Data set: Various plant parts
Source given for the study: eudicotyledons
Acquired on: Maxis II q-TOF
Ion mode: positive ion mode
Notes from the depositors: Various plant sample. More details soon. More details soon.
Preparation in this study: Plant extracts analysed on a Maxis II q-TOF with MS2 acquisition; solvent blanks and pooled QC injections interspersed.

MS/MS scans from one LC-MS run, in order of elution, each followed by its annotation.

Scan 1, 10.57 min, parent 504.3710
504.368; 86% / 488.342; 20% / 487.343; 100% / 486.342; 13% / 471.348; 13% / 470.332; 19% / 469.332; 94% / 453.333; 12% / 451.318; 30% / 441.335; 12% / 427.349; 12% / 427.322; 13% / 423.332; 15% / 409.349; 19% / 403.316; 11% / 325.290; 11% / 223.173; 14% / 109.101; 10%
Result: C30H50NO5+; most likely C30H46O5 as [M+NH4]+. No structure assigned.
Peak assignments: m/z 504.368 C30H50NO5+ precursor; m/z 487.343 C30H47O5+ (NH3 lost); m/z 469.332 C30H45O4+ (H2O + NH3 lost); m/z 451.318 C30H43O3+ (2 H2O + NH3 lost); m/z 441.335 C29H45O3+ (CH5NO2 lost); m/z 427.322 C28H43O3+ (C2H7NO2 lost); m/z 423.332 C25H45NO4+•; m/z 409.349 C29H45O+ (CH5NO4 lost); m/z 325.290 C24H37+ (C6H13NO5 lost); m/z 109.101 C8H13+

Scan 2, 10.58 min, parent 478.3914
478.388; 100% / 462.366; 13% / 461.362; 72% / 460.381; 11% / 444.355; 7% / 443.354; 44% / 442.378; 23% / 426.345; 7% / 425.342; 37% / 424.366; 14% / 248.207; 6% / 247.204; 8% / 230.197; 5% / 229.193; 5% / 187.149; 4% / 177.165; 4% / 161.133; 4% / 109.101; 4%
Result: Composition C29H52NO4+; not identified further.
Peak assignments: m/z 478.388 C29H52NO4+ precursor; m/z 461.362 C29H49O4+ (NH3 lost); m/z 443.354 C29H47O3+ (H2O + NH3 lost); m/z 425.342 C29H45O2+ (2 H2O + NH3 lost); m/z 247.204 C17H27O+; m/z 187.149 C14H19+; m/z 109.101 C8H13+

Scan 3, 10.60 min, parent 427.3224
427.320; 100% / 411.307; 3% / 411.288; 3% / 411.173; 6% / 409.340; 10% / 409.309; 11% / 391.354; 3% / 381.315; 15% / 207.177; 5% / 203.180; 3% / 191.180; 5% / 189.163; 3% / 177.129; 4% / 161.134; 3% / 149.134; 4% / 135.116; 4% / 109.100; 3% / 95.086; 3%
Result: Composition C28H43O3+; not identified further.
Peak assignments: m/z 427.320 C28H43O3+ precursor; m/z 411.288 C27H39O3+ (CH4 lost); m/z 409.309 C28H41O2+ (H2O lost); m/z 381.315 C27H41O+ (CH2O2 lost); m/z 109.100 C8H13+; m/z 95.086 C7H11+

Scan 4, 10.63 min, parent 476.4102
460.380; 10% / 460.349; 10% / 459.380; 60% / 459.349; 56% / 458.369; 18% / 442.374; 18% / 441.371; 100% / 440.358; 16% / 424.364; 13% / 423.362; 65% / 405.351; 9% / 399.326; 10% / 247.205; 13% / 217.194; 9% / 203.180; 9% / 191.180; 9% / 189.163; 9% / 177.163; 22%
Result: C30H54NO3+; most likely C30H50O3 as [M+NH4]+. No structure assigned.
Peak assignments: m/z 460.380 C29H50NO3+ (CH4 lost); m/z 441.371 C30H49O2+ (H2O + NH3 lost); m/z 423.362 C30H47O+ (2 H2O + NH3 lost); m/z 405.351 C30H45+ (H9NO3 lost); m/z 399.326 C27H43O2+ (C3H11NO lost); m/z 247.205 C17H27O+; m/z 217.194 C16H25+; m/z 177.163 C13H21+

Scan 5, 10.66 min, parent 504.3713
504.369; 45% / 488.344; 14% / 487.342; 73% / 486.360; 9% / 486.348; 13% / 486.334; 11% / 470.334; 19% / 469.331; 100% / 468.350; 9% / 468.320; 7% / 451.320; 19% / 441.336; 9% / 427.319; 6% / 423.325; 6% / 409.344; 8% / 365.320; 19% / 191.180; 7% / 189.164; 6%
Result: Composition C30H50NO5+; not identified further.
Peak assignments: m/z 504.369 C30H50NO5+ precursor; m/z 487.342 C30H47O5+ (NH3 lost); m/z 486.360 C30H48NO4+ (H2O lost); m/z 486.334 C30H46O5+•; m/z 469.331 C30H45O4+ (H2O + NH3 lost); m/z 451.320 C30H43O3+ (2 H2O + NH3 lost); m/z 441.336 C29H45O3+ (CH5NO2 lost); m/z 427.319 C28H43O3+ (C2H7NO2 lost); m/z 423.325 C29H43O2+ (CH7NO3 lost); m/z 365.320 C27H41+ (C3H9NO5 lost)

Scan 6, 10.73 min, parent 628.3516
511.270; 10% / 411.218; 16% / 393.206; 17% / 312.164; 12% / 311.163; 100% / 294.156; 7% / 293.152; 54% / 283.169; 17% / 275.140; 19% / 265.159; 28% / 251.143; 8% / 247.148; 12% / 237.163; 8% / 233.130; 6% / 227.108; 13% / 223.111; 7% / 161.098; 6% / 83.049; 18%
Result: C35H50NO9+; most likely C35H46O9 as [M+NH4]+. No structure assigned. Likely class: Prenol lipids.
Peak assignments: m/z 511.270 C30H39O7+ (C5H11NO2 lost); m/z 411.218 C25H31O5+; m/z 393.206 C25H29O4+; m/z 311.163 C20H23O3+; m/z 293.152 C20H21O2+; m/z 283.169 C19H23O2+; m/z 265.159 C19H21O+; m/z 251.143 C18H19O+; m/z 247.148 C19H19+; m/z 237.163 C18H21+; m/z 227.108 C15H15O2+; m/z 223.111 C16H15O+; m/z 83.049 C5H7O+

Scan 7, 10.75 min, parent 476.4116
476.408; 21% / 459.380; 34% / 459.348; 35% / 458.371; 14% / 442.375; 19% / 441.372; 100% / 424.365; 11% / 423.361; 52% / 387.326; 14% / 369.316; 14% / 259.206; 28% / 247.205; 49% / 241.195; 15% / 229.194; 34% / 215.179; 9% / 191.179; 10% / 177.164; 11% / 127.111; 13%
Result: C30H54NO3+; most likely C30H50O3 as [M+NH4]+. No structure assigned.
Peak assignments: m/z 476.408 C30H54NO3+ precursor; m/z 459.380 C30H51O3+ (NH3 lost); m/z 441.372 C30H49O2+ (H2O + NH3 lost); m/z 423.361 C30H47O+ (2 H2O + NH3 lost); m/z 387.326 C26H43O2+ (C4H11NO lost); m/z 259.206 C18H27O+; m/z 247.205 C17H27O+; m/z 241.195 C18H25+; m/z 229.194 C17H25+; m/z 215.179 C16H23+; m/z 177.164 C13H21+; m/z 127.111 C8H15O+

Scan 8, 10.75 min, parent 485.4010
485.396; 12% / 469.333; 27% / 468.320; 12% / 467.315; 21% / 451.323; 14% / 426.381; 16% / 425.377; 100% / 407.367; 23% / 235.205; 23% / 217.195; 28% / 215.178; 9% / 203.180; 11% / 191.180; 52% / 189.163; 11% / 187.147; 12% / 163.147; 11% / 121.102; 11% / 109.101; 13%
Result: C32H53O3+; most likely C32H52O3 as [M+H]+. No structure assigned. Likely class: Prenol lipids.
Peak assignments: m/z 485.396 C32H53O3+ precursor; m/z 425.377 C30H49O+ (C2H4O2 lost); m/z 407.367 C30H47+ (C2H6O3 lost); m/z 235.205 C16H27O+; m/z 217.195 C16H25+; m/z 215.178 C16H23+; m/z 187.147 C14H19+; m/z 109.101 C8H13+

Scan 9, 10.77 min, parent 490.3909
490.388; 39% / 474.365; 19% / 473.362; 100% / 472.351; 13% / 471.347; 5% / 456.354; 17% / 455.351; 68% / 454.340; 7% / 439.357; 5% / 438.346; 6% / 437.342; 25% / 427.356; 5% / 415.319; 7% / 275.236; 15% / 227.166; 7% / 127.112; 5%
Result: C30H52NO4+; most likely C30H48O4 as [M+NH4]+. No structure assigned.
Peak assignments: m/z 490.388 C30H52NO4+ precursor; m/z 473.362 C30H49O4+ (NH3 lost); m/z 455.351 C30H47O3+ (H2O + NH3 lost); m/z 437.342 C30H45O2+ (2 H2O + NH3 lost); m/z 427.356 C29H47O2+ (CH5NO2 lost); m/z 415.319 C27H43O3+ (C3H9NO lost); m/z 275.236 C19H31O+; m/z 127.112 C8H15O+

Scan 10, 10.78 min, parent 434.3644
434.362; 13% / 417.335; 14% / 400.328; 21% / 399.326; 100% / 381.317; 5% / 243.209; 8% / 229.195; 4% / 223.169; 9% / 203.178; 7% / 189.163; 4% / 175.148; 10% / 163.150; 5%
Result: Tentative composition C27H48NO3+. This ion alone may not settle the call.
Peak assignments: m/z 434.362 C27H48NO3+ precursor; m/z 417.335 C27H45O3+ (NH3 lost); m/z 399.326 C27H43O2+ (H2O + NH3 lost); m/z 381.317 C27H41O+ (2 H2O + NH3 lost); m/z 229.195 C17H25+; m/z 223.169 C14H23O2+

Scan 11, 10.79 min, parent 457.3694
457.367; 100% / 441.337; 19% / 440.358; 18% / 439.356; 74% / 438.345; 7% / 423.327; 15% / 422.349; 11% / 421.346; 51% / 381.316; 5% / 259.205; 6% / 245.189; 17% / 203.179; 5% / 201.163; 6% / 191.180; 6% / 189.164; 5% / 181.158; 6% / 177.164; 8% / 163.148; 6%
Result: Composition C30H49O3+; not identified further.
Peak assignments: m/z 457.367 C30H49O3+ precursor; m/z 441.337 C29H45O3+ (CH4 lost); m/z 439.356 C30H47O2+ (H2O lost); m/z 423.327 C29H43O2+ (CH6O lost); m/z 421.346 C30H45O+ (2 H2O lost); m/z 381.316 C27H41O+ (C3H8O2 lost); m/z 259.205 C18H27O+ (C12H22O2 lost); m/z 245.189 C17H25O+; m/z 201.163 C15H21+; m/z 181.158 C12H21O+; m/z 177.164 C13H21+

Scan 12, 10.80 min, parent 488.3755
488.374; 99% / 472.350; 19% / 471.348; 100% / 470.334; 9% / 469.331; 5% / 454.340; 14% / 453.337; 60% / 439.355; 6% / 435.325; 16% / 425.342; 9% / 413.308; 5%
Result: Composition C30H50NO4+; not identified further.
Peak assignments: m/z 488.374 C30H50NO4+ precursor; m/z 471.348 C30H47O4+ (NH3 lost); m/z 453.337 C30H45O3+ (H2O + NH3 lost); m/z 435.325 C30H43O2+ (2 H2O + NH3 lost); m/z 425.342 C29H45O2+ (CH5NO2 lost)

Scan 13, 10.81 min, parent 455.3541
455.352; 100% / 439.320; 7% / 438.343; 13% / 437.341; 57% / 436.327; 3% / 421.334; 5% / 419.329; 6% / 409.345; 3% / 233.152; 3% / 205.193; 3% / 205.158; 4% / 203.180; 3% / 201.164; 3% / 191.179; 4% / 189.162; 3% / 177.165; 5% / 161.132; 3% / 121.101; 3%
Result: Composition C30H47O3+; not identified further.
Peak assignments: m/z 455.352 C30H47O3+ precursor; m/z 439.320 C29H43O3+ (CH4 lost); m/z 437.341 C30H45O2+ (H2O lost); m/z 419.329 C30H43O+ (2 H2O lost); m/z 409.345 C29H45O+ (CH2O2 lost); m/z 205.158 C14H21O+; m/z 201.164 C15H21+; m/z 177.165 C13H21+

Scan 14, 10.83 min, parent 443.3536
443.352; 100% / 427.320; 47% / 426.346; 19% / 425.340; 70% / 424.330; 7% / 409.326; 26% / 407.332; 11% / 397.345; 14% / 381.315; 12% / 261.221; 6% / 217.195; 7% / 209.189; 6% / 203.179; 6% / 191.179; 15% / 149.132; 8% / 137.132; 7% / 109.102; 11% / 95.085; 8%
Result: Composition C29H47O3+; not identified further.
Peak assignments: m/z 443.352 C29H47O3+ precursor; m/z 427.320 C28H43O3+ (CH4 lost); m/z 425.340 C29H45O2+ (H2O lost); m/z 407.332 C29H43O+ (2 H2O lost); m/z 397.345 C28H45O+ (CH2O2 lost); m/z 381.315 C27H41O+ (C2H6O2 lost); m/z 261.221 C18H29O+ (C11H18O2 lost); m/z 217.195 C16H25+; m/z 209.189 C14H25O+; m/z 137.132 C10H17+; m/z 109.102 C8H13+; m/z 95.085 C7H11+

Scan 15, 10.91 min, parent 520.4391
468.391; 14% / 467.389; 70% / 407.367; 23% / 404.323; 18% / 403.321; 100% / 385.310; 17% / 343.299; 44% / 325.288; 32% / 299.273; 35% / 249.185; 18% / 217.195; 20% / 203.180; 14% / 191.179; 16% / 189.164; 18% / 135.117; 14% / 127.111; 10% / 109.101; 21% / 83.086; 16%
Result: C32H58NO4+; most likely C32H54O4 as [M+NH4]+. No structure assigned.
Peak assignments: m/z 467.389 C32H51O2+ (2 H2O + NH3 lost); m/z 407.367 C30H47+ (C2H11NO4 lost); m/z 403.321 C26H43O3+ (C6H15NO lost); m/z 343.299 C24H39O+ (C8H19NO3 lost); m/z 299.273 C22H35+; m/z 249.185 C16H25O2+; m/z 217.195 C16H25+; m/z 127.111 C8H15O+; m/z 109.101 C8H13+; m/z 83.086 C6H11+

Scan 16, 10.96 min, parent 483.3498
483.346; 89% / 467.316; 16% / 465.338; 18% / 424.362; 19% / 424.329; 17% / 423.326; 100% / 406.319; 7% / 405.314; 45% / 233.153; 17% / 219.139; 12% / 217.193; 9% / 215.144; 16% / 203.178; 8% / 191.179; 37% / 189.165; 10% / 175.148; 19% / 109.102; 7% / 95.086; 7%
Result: Composition C31H47O4+; not identified further.
Peak assignments: m/z 483.346 C31H47O4+ precursor; m/z 467.316 C30H43O4+ (CH4 lost); m/z 465.338 C31H45O3+ (H2O lost); m/z 423.326 C29H43O2+ (C2H4O2 lost); m/z 405.314 C29H41O+ (C2H6O3 lost); m/z 233.153 C15H21O2+; m/z 219.139 C14H19O2+; m/z 215.144 C15H19O+; m/z 95.086 C7H11+

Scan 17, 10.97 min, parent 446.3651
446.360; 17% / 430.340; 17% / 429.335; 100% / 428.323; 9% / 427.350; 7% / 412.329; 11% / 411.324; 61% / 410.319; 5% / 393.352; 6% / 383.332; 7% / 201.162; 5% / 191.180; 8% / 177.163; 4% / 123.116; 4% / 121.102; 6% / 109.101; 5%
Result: C28H48NO3+; most likely C28H44O3 as [M+NH4]+. No structure assigned.
Peak assignments: m/z 446.360 C28H48NO3+ precursor; m/z 429.335 C28H45O3+ (NH3 lost); m/z 411.324 C28H43O2+ (H2O + NH3 lost); m/z 383.332 C27H43O+ (CH5NO2 lost); m/z 177.163 C13H21+; m/z 109.101 C8H13+

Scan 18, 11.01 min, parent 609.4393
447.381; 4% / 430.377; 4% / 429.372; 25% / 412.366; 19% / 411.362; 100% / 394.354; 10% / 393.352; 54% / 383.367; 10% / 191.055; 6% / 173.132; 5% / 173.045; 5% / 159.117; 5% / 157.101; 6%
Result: C35H61O8+; most likely C35H60O8 as [M+H]+. No structure assigned.
Peak assignments: m/z 447.381 C29H51O3+ (C6H10O5 lost); m/z 429.372 C29H49O2+ (C6H12O6 lost); m/z 411.362 C29H47O+ (C6H14O7 lost); m/z 383.367 C28H47+; m/z 191.055 C7H11O6+; m/z 173.132 C13H17+; m/z 173.045 C7H9O5+; m/z 159.117 C12H15+; m/z 157.101 C12H13+

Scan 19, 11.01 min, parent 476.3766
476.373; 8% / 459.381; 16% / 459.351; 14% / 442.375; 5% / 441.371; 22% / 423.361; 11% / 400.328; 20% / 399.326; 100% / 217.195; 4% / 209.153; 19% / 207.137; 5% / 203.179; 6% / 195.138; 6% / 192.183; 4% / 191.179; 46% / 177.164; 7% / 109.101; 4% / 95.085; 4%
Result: C29H50NO4+; most likely C29H46O4 as [M+NH4]+. No structure assigned.
Peak assignments: m/z 476.373 C29H50NO4+ precursor; m/z 399.326 C27H43O2+ (C2H7NO2 lost); m/z 217.195 C16H25+; m/z 209.153 C13H21O2+; m/z 207.137 C13H19O2+; m/z 195.138 C12H19O2+; m/z 177.164 C13H21+; m/z 109.101 C8H13+; m/z 95.085 C7H11+
Candidates for C29H46O4 [M+NH4]+, with the chance of each: Cabraleahydroxylactone acetate, CC(=O)OC1CCC2(C)C(CCC3(C)C2CCC2C(C4(C)CCC(=O)O4)CCC23C)C1(C)C (27%); something else (73%)

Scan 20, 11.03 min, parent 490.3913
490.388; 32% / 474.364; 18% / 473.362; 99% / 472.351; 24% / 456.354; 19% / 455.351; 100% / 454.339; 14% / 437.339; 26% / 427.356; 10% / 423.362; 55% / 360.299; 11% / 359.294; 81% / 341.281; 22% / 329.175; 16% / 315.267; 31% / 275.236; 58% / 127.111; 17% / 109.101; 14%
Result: Composition C30H52NO4+; not identified further.
Peak assignments: m/z 490.388 C30H52NO4+ precursor; m/z 473.362 C30H49O4+ (NH3 lost); m/z 455.351 C30H47O3+ (H2O + NH3 lost); m/z 437.339 C30H45O2+ (2 H2O + NH3 lost); m/z 427.356 C29H47O2+ (CH5NO2 lost); m/z 359.294 C24H39O2+ (C6H13NO2 lost); m/z 315.267 C22H35O+ (C8H17NO3 lost); m/z 275.236 C19H31O+; m/z 127.111 C8H15O+; m/z 109.101 C8H13+

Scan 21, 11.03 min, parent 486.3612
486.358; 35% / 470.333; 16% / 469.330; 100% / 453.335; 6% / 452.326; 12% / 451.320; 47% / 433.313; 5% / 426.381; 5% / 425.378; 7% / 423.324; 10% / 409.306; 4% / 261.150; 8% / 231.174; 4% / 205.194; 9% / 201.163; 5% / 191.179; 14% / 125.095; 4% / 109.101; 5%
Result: C30H48NO4+; most likely C30H44O4 as [M+NH4]+. No structure assigned.
Peak assignments: m/z 486.358 C30H48NO4+ precursor; m/z 469.330 C30H45O4+ (NH3 lost); m/z 451.320 C30H43O3+ (H2O + NH3 lost); m/z 423.324 C29H43O2+ (CH5NO2 lost); m/z 261.150 C16H21O3+; m/z 231.174 C16H23O+; m/z 205.194 C15H25+; m/z 201.163 C15H21+; m/z 109.101 C8H13+

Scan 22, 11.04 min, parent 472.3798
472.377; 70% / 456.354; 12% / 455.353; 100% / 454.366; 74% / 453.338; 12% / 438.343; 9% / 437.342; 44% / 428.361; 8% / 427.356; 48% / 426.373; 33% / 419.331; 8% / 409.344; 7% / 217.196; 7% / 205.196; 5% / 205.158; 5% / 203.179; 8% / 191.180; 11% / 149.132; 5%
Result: Composition C30H50NO3+; not identified further.
Peak assignments: m/z 472.377 C30H50NO3+ precursor; m/z 455.353 C30H47O3+ (NH3 lost); m/z 454.366 C30H48NO2+ (H2O lost); m/z 437.342 C30H45O2+ (H2O + NH3 lost); m/z 427.356 C29H47O2+ (CH3NO lost); m/z 426.373 C29H48NO+ (CH2O2 lost); m/z 419.331 C30H43O+ (2 H2O + NH3 lost); m/z 409.344 C29H45O+ (CH5NO2 lost); m/z 217.196 C16H25+; m/z 205.158 C14H21O+

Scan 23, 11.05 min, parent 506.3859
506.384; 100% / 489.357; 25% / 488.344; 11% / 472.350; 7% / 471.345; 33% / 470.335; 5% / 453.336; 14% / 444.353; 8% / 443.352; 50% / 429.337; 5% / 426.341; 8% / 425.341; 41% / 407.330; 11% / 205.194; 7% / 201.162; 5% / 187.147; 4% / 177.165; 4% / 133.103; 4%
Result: C30H52NO5+; most likely C30H48O5 as [M+NH4]+. No structure assigned.
Peak assignments: m/z 506.384 C30H52NO5+ precursor; m/z 489.357 C30H49O5+ (NH3 lost); m/z 471.345 C30H47O4+ (H2O + NH3 lost); m/z 453.336 C30H45O3+ (2 H2O + NH3 lost); m/z 443.352 C29H47O3+ (CH5NO2 lost); m/z 429.337 C28H45O3+ (C2H7NO2 lost); m/z 425.341 C29H45O2+ (CH7NO3 lost); m/z 407.330 C29H43O+ (CH9NO4 lost); m/z 205.194 C15H25+; m/z 187.147 C14H19+; m/z 177.165 C13H21+

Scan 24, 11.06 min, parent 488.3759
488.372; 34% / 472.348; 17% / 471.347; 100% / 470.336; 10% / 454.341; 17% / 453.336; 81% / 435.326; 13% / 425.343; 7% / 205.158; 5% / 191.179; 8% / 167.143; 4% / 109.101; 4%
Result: Composition C30H50NO4+; not identified further.
Peak assignments: m/z 488.372 C30H50NO4+ precursor; m/z 471.347 C30H47O4+ (NH3 lost); m/z 453.336 C30H45O3+ (H2O + NH3 lost); m/z 435.326 C30H43O2+ (2 H2O + NH3 lost); m/z 425.343 C29H45O2+ (CH5NO2 lost); m/z 205.158 C14H21O+; m/z 167.143 C11H19O+; m/z 109.101 C8H13+

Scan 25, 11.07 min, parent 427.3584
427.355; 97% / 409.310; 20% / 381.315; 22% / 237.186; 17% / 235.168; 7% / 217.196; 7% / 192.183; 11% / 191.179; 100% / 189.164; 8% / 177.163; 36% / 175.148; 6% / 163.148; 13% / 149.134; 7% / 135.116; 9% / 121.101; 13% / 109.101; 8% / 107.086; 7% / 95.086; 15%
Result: Composition C29H47O2+; not identified further.
Peak assignments: m/z 427.355 C29H47O2+ precursor; m/z 381.315 C27H41O+ (C2H6O lost); m/z 237.186 C15H25O2+ (C14H22 lost); m/z 235.168 C15H23O2+ (C14H24 lost); m/z 217.196 C16H25+; m/z 177.163 C13H21+; m/z 109.101 C8H13+; m/z 107.086 C8H11+; m/z 95.086 C7H11+

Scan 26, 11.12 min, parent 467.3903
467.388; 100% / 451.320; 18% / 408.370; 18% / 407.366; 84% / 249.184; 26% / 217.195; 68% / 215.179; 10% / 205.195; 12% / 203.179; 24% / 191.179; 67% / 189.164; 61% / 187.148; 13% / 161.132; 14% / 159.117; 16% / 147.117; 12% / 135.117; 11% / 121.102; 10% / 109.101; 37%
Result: Composition C32H51O2+; not identified further.
Peak assignments: m/z 467.388 C32H51O2+ precursor; m/z 407.366 C30H47+ (C2H4O2 lost); m/z 249.184 C16H25O2+; m/z 217.195 C16H25+; m/z 215.179 C16H23+; m/z 205.195 C15H25+; m/z 187.148 C14H19+; m/z 159.117 C12H15+; m/z 147.117 C11H15+; m/z 109.101 C8H13+

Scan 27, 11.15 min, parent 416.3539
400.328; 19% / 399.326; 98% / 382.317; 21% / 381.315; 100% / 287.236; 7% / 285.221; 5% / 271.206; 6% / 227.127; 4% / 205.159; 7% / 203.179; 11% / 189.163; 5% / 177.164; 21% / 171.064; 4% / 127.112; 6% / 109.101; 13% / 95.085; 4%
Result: Composition C27H46NO2+; not identified further.
Peak assignments: m/z 399.326 C27H43O2+ (NH3 lost); m/z 381.315 C27H41O+ (H2O + NH3 lost); m/z 287.236 C20H31O+ (C7H15NO lost); m/z 285.221 C20H29O+ (C7H17NO lost); m/z 271.206 C19H27O+ (C8H19NO lost); m/z 205.159 C14H21O+; m/z 177.164 C13H21+; m/z 127.112 C8H15O+; m/z 109.101 C8H13+; m/z 95.085 C7H11+

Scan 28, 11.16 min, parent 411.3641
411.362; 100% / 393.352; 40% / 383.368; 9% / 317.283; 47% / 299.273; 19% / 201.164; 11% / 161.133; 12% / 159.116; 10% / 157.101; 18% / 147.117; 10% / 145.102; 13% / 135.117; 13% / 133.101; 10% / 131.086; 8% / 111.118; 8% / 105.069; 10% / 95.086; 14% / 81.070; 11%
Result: Composition C29H47O+; not identified further.
Peak assignments: m/z 411.362 C29H47O+ precursor; m/z 393.352 C29H45+ (H2O lost); m/z 383.368 C28H47+ (CO lost); m/z 317.283 C22H37O+ (C7H10 lost); m/z 299.273 C22H35+ (C7H12O lost); m/z 201.164 C15H21+; m/z 159.116 C12H15+; m/z 157.101 C12H13+; m/z 147.117 C11H15+; m/z 131.086 C10H11+; m/z 111.118 C8H15+; m/z 105.069 C8H9+; m/z 95.086 C7H11+; m/z 81.070 C6H9+

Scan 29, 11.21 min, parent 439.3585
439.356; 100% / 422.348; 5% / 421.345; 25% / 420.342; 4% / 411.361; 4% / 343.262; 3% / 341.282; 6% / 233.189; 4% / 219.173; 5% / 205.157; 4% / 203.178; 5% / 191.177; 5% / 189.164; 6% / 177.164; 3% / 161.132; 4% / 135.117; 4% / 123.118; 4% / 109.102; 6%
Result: Composition C30H47O2+; not identified further.
Peak assignments: m/z 439.356 C30H47O2+ precursor; m/z 421.345 C30H45O+ (H2O lost); m/z 411.361 C29H47O+ (CO lost); m/z 343.262 C23H35O2+ (C7H12 lost); m/z 341.282 C24H37O+ (C6H10O lost); m/z 233.189 C16H25O+; m/z 177.164 C13H21+; m/z 109.102 C8H13+
